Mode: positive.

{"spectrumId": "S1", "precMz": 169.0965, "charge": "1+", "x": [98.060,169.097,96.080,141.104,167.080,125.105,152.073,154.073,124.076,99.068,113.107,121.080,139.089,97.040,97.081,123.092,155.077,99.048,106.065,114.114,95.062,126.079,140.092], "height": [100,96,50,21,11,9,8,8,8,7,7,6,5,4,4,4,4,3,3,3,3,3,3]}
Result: Likely formula C8H12N2O2 ([M+H]+, ion C8H13N2O2+). Confidence 0.95. RT = 185 s.
Ranked candidates for C8H12N2O2 [M+H]+: Cyclo(-Ala-Pro), CC1N=C(O)C2CCCN2C1=O 0.49; 3-methyl-6-propan-2-ylidenepiperazine-2,5-dione, CC(C)=C1NC(=O)C(C)NC1=O 0.15; something else 0.36
Peak formulas, by exact mass: 169.097: C8H13N2O2+ (precursor); 124.076: C7H10NO+ (CH3NO lost); 113.107: C6H13N2+ (C2O2 lost); 98.060: C5H8NO+ (C3H5NO lost); 97.040: C4H5N2O+ (C4H8O lost); 96.080: C6H10N+ (C2H3NO2 lost)

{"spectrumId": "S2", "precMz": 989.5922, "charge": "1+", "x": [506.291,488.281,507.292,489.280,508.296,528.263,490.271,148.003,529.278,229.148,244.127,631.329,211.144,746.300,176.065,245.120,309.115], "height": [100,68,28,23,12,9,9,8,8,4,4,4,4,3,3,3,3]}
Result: Composition C52H90N2NaO10S2+; not identified further. Class: Steroids and steroid derivatives. Confidence 1.00. RT = 523 s

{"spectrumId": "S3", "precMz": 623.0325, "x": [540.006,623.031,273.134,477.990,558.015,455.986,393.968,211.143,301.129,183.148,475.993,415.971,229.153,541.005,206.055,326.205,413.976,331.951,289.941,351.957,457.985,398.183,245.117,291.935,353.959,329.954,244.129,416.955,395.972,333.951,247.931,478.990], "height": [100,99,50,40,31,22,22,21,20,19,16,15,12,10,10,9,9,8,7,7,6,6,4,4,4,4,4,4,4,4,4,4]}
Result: Not annotated. RT = 392 s

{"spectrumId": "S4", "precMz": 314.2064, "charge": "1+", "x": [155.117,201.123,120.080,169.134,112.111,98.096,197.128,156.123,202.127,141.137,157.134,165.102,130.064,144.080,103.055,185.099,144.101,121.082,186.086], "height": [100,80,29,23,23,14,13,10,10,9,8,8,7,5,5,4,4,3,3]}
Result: Composition C15H28N3O4+; not identified further. Class: Carboxylic acids and derivatives. Confidence 0.99. RT = 269 s.
Peak formulas, by exact mass: 201.123: C9H17N2O3+ (C6H11NO lost); 197.128: C10H17N2O2+ (C5H11NO2 lost); 169.134: C9H17N2O+ (C6H11NO3 lost); 165.102: C9H13N2O+ (C6H15NO3 lost); 155.117: C8H15N2O+ (C7H13NO3 lost); 144.080: C10H10N+ (C5H18N2O4 lost); 141.137: C8H17N2+ (C7H11NO4 lost); 130.064: C9H8N+ (C6H20N2O4 lost); 120.080: C8H10N+ (C7H18N2O4 lost); 112.111: C7H14N+; 98.096: C6H12N+

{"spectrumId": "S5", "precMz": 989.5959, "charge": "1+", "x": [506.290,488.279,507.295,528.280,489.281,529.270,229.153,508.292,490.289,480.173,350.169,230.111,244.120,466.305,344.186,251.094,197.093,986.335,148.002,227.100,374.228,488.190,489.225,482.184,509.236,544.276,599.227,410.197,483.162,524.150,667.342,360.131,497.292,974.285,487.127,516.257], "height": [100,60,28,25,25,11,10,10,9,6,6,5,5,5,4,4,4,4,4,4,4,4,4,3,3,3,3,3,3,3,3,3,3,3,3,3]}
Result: Composition C52H90N2NaO10S2+; not identified further. Class: Steroids and steroid derivatives. Confidence 1.00. RT = 488 s.
Peak formulas, by exact mass: 251.094: C10H19O5S+; 229.153: C11H21N2O3+; 197.093: C12H14NaO+

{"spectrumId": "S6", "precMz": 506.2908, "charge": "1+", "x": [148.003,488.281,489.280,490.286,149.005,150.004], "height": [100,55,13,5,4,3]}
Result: Composition C26H45NNaO5S+; not identified further. Class: Steroids and steroid derivatives. Confidence 1.00. RT = 529 s.
Peak formulas, by exact mass: 488.281: C26H43NNaO4S+ (H2O lost)

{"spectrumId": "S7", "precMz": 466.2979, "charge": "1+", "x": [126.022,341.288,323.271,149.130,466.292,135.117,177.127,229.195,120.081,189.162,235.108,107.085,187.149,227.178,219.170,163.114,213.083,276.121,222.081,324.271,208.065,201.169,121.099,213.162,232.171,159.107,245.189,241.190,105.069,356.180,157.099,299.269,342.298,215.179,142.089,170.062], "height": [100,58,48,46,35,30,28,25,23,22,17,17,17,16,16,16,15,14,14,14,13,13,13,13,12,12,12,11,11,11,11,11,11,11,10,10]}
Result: Composition C26H44NO4S+; not identified further. Class: Steroids and steroid derivatives. Confidence 0.99. RT = 413 s.
Ranked candidates for C26H45NO5S [M+H-H2O]+: Taurolithocholic acid, CC(CCC(=O)NCCS(=O)(=O)O)C1CCC2C3CCC4CC(O)CCC4(C)C3CCC12C 0.30; something else 0.70
Peak formulas, by exact mass: 466.292: C26H44NO4S+ (precursor); 342.298: C20H40NO3+ (C6H4OS lost); 324.271: C20H38NS+ (C6H6O4 lost); 323.271: C24H35+ (C2H9NO4S lost); 276.121: C15H18NO4+ (C11H26S lost); 245.189: C17H25O+; 232.171: C12H26NOS+; 229.195: C17H25+; 227.178: C17H23+; 215.179: C16H23+; 213.162: C16H21+; 177.127: C12H17O+; 170.062: C8H12NOS+; 163.114: C8H19OS+; 135.117: C10H15+; 126.022: C2H8NO3S+; 107.085: C8H11+; 105.069: C8H9+

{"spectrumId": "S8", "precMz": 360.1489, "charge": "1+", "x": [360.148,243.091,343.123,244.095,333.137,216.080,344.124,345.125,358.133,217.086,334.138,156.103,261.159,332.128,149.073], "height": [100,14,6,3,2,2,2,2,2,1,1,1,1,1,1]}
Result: Likely formula C25H17N3 ([M+H]+, ion C25H18N3+). Confidence 0.99. RT = 350 s.
Ranked candidates for C25H17N3 [M+H]+: Turbomycin A, C1=Nc2ccccc2C1=C(c1c[nH]c2ccccc12)c1c[nH]c2ccccc12 0.25; 2,3-bis(1H-indol-3-yl)quinoline, c1ccc2nc(-c3c[nH]c4ccccc34)c(-c3c[nH]c4ccccc34)cc2c1 0.05; 2-[bis(1H-indol-2-yl)methylidene]indole, C1=c2ccccc2=NC1=C(c1cc2ccccc2[nH]1)c1cc2ccccc2[nH]1 0.04; something else 0.66
Peak formulas, by exact mass: 360.148: C25H18N3+ (precursor); 343.123: C25H15N2+ (NH3 lost); 333.137: C24H17N2+ (HCN lost); 243.091: C17H11N2+ (C8H7N lost); 216.080: C16H10N+ (C9H8N2 lost)

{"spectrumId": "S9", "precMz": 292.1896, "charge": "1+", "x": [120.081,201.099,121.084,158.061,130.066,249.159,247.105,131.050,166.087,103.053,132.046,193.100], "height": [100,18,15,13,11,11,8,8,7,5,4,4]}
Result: Likely formula C17H25NO3 ([M+H]+, ion C17H26NO3+). Class: Carboxylic acids and derivatives. Confidence 0.97. RT = 510 s.
Ranked candidates for C17H25NO3 [M+H]+: Phe-C8:0, CCCCCCCC(=O)NC(Cc1ccccc1)C(=O)O 0.19; something else 0.81
Peak formulas, by exact mass: 120.081: C8H10N+ (C9H16O3 lost); 103.053: C8H7+ (C9H19NO3 lost)

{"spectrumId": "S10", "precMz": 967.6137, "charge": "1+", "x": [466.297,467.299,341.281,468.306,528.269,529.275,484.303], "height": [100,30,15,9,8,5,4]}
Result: Composition C52H91N2O10S2+; not identified further. Class: Steroids and steroid derivatives. Confidence 0.95. RT = 514 s.
Peak formulas, by exact mass: 341.281: C24H37O+

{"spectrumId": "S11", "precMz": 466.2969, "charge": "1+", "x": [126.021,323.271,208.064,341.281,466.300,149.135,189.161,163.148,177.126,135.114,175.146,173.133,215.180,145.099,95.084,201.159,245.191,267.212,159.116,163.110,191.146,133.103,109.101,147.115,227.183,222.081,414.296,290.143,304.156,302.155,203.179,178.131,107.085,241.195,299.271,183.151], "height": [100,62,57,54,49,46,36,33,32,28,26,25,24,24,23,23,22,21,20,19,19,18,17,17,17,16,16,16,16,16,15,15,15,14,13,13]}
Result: Composition C26H44NO4S+; not identified further. Class: Steroids and steroid derivatives. Confidence 1.00. RT = 445 s.
Peak formulas, by exact mass: 466.300: C26H44NO4S+ (precursor); 341.281: C24H37O+ (C2H7NO3S lost); 323.271: C24H35+ (C2H9NO4S lost); 304.156: C14H26NO4S+ (C12H18 lost); 299.271: C22H35+ (C4H9NO4S lost); 267.212: C17H31S+ (C9H13NO4 lost); 245.191: C14H29OS+; 241.195: C18H25+; 227.183: C14H27S+; 208.064: C7H14NO4S+; 203.179: C15H23+; 191.146: C10H23OS+; 177.126: C12H17O+; 163.148: C12H19+; 163.110: C11H15O+; 159.116: C12H15+; 147.115: C11H15+; 126.021: C2H8NO3S+; 109.101: C8H13+; 107.085: C8H11+

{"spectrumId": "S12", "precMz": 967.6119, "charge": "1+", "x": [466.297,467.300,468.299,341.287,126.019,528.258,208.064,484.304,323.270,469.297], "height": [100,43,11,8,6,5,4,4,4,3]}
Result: Composition C52H91N2O10S2+; not identified further. Class: Steroids and steroid derivatives. Confidence 0.95. RT = 482 s.
Peak formulas, by exact mass: 341.287: C21H41OS+; 208.064: C7H14NO4S+; 126.019: C5H4NO3+

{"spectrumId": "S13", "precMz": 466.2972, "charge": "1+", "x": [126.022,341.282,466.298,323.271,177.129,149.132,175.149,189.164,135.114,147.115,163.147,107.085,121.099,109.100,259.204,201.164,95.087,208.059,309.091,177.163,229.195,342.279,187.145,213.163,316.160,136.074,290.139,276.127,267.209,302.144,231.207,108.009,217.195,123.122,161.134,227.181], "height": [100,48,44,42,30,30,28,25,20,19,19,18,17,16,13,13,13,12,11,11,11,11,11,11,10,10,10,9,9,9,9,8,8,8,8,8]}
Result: Taurolithocholic acid, C26H45NO5S, [M+H-H2O]+, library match (level 2). SMILES CC(CCC(=O)NCCS(=O)(=O)O)C1CCC2C3CCC4CC(O)CCC4(C)C3CCC12C. Class: Lipids and lipid-like molecules / Steroids and steroid derivatives. RT = 477 s.
Peak formulas, by exact mass: 466.298: C26H44NO4S+ (precursor); 341.282: C24H37O+ (C2H7NO3S lost); 323.271: C24H35+ (C2H9NO4S lost); 229.195: C17H25+; 227.181: C14H27S+; 217.195: C16H25+; 213.163: C16H21+; 208.059: C10H10NO4+; 189.164: C14H21+; 177.163: C13H21+; 163.147: C12H19+; 149.132: C11H17+; 126.022: C2H8NO3S+; 109.100: C8H13+; 107.085: C8H11+

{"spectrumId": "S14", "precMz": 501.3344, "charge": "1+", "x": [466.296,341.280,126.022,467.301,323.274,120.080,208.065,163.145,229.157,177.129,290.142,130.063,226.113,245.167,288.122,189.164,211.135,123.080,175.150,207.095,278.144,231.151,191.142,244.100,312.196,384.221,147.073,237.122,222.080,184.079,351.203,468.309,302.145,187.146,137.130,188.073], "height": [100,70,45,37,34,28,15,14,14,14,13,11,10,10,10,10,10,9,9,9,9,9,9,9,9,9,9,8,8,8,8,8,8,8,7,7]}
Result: Taurolithocholic acid, CC(CCC(=O)NCCS(=O)(=O)O)C1CCC2C3CCC4CC(O)CCC4(C)C3CCC12C or a close isomer (C26H45NO5S, [M+NH4]+). Class: Steroids and steroid derivatives. Confidence 0.94. RT = 432 s.
Ranked candidates for C26H45NO5S [M+NH4]+: Taurolithocholic acid, CC(CCC(=O)NCCS(=O)(=O)O)C1CCC2C3CCC4CC(O)CCC4(C)C3CCC12C 0.28; CC(CCC(=O)NCCS(=O)(=O)O)C1CCC2C3C(O)CC4CCCCC4(C)C3CCC12C 0.09; CC(CCC(=O)NCCS(=O)(=O)O)C1CCC2C3CCC4CC(O)CCC4(C)C3CC(C)C12 0.07; something else 0.56
Peak formulas, by exact mass: 466.296: C26H44NO4S+ (H2O + NH3 lost); 341.280: C19H37N2O3+ (C7H12O2S lost); 323.274: C21H39S+ (C5H10N2O5 lost); 312.196: C17H30NO2S+ (C9H19NO3 lost); 290.142: C13H24NO4S+; 245.167: C12H25N2OS+; 244.100: C11H18NO3S+; 237.122: C12H17N2O3+; 231.151: C11H23N2OS+; 229.157: C16H21O+; 226.113: C11H18N2OS+•; 208.065: C10H12N2OS+•; 207.095: C11H15N2S+; 191.142: C13H19O+; 189.164: C14H21+; 188.073: C8H14NO2S+; 184.079: C9H14NOS+; 177.129: C9H21OS+; 175.150: C10H23S+; 126.022: C2H8NO3S+; 123.080: C8H11O+; 120.080: C8H10N+

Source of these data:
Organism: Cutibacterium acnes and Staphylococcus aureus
Acquired on: maXis
Preparation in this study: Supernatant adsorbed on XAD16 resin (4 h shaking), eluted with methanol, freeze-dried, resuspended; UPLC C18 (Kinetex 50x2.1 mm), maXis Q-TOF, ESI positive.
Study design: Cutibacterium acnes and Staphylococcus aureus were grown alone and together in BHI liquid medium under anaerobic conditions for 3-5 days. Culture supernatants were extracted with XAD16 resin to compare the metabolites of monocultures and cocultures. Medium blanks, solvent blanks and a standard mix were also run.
Medium: BHI liquid medium
Strain: KPA171202 and JE2
Setting: anaerobic culture
Treatment: coculture
Material: culture supernatant XAD16 extract
Method: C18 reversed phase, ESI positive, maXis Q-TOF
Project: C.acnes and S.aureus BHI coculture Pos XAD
